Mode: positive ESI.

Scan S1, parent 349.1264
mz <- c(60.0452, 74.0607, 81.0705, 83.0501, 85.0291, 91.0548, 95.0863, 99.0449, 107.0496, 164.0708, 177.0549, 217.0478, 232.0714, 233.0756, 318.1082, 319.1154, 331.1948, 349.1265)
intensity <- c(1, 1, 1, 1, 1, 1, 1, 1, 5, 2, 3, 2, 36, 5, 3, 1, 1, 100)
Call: Likely formula C16H22O7 ([M+Na]+, ion C16H22NaO7+). (p = 0.97). Retention 11.1 min.
Possible structures for C16H22O7 [M+Na]+ (probability): COc1cc(C=CCO)cc(OC)c1OC(CO)COC(C)=O (in silico) 7% | COC(=O)C(C)(O)COc1c(OC)cc(C=CCO)cc1OC (in silico) 3% | none of these 90%
Peak assignments: 81.0705: C6H9+ | 107.0496: C7H7O+ | 177.0549: C10H9O3+ | 217.0478: C10H10NaO4+ | 232.0714: C11H13NaO4+• | 349.1265: C16H22NaO7+ precursor

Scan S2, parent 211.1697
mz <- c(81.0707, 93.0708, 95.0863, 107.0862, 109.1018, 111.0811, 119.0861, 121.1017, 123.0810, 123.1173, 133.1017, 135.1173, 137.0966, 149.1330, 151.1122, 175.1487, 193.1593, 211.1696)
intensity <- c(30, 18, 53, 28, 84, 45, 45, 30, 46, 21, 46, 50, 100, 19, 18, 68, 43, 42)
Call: Composition C13H23O2+; not identified further. (p = 1.00). Retention 11.1 min.
Peak assignments: 81.0707: C6H9+ | 93.0708: C7H9+ | 95.0863: C7H11+ | 107.0862: C8H11+ | 109.1018: C8H13+ | 111.0811: C7H11O+ | 121.1017: C9H13+ (loss of C4H10O2) | 123.0810: C8H11O+ (loss of C5H12O) | 123.1173: C9H15+ (loss of C4H8O2) | 133.1017: C10H13+ (loss of C3H10O2) | 135.1173: C10H15+ (loss of C3H8O2) | 137.0966: C9H13O+ (loss of C4H10O) | 149.1330: C11H17+ (loss of C2H6O2) | 151.1122: C10H15O+ (loss of C3H8O) | 175.1487: C13H19+ (loss of 2 H2O) | 193.1593: C13H21O+ (loss of H2O) | 211.1696: C13H23O2+ precursor

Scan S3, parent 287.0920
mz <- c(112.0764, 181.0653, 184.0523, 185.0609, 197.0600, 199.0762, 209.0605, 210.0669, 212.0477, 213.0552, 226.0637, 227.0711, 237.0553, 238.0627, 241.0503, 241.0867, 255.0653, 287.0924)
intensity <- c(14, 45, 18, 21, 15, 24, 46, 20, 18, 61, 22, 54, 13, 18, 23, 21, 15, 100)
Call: Level 4: C16H14O5 | [M+H]+. Retention 11.2 min.
Peak assignments: 181.0653: C13H9O+ | 184.0523: C12H8O2+• | 185.0609: C12H9O2+ | 197.0600: C13H9O2+ (loss of C3H6O3) | 199.0762: C13H11O2+ (loss of C3H4O3) | 209.0605: C14H9O2+ (loss of C2H6O3) | 212.0477: C13H8O3+• | 213.0552: C13H9O3+ (loss of C3H6O2) | 226.0637: C14H10O3+• | 227.0711: C14H11O3+ (loss of C2H4O2) | 237.0553: C15H9O3+ (loss of CH6O2) | 241.0503: C14H9O4+ (loss of C2H6O) | 241.0867: C15H13O3+ (loss of CH2O2) | 287.0924: C16H15O5+ precursor

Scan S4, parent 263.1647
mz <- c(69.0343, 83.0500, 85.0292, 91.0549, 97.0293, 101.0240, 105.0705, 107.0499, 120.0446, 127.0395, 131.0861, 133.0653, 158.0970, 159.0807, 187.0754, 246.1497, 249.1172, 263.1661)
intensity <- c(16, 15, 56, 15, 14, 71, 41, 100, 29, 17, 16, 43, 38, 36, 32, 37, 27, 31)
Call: Composition C16H23O3+; not identified further. (p = 1.00). Retention 11.2 min.
Peak assignments: 69.0343: C4H5O+ | 83.0500: C5H7O+ | 85.0292: C4H5O2+ | 91.0549: C7H7+ | 97.0293: C5H5O2+ | 101.0240: C4H5O3+ | 105.0705: C8H9+ | 107.0499: C7H7O+ | 127.0395: C6H7O3+ | 131.0861: C10H11+ | 133.0653: C9H9O+ | 159.0807: C11H11O+ | 263.1661: C16H23O3+ precursor

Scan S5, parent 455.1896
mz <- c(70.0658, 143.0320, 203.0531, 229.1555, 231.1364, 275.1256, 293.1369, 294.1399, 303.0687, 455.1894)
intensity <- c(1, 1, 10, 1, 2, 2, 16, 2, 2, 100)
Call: Likely formula C20H32O10 ([M+Na]+, ion C20H32NaO10+). (p = 0.97). Retention 11.2 min.
Peak assignments: 203.0531: C6H12NaO6+ | 231.1364: C13H20NaO2+ | 293.1369: C14H22NaO5+ | 455.1894: C20H32NaO10+ precursor

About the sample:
Source: Cyrtopodium glutiniferum
Acquired on: Q Exactive Plus
Preparation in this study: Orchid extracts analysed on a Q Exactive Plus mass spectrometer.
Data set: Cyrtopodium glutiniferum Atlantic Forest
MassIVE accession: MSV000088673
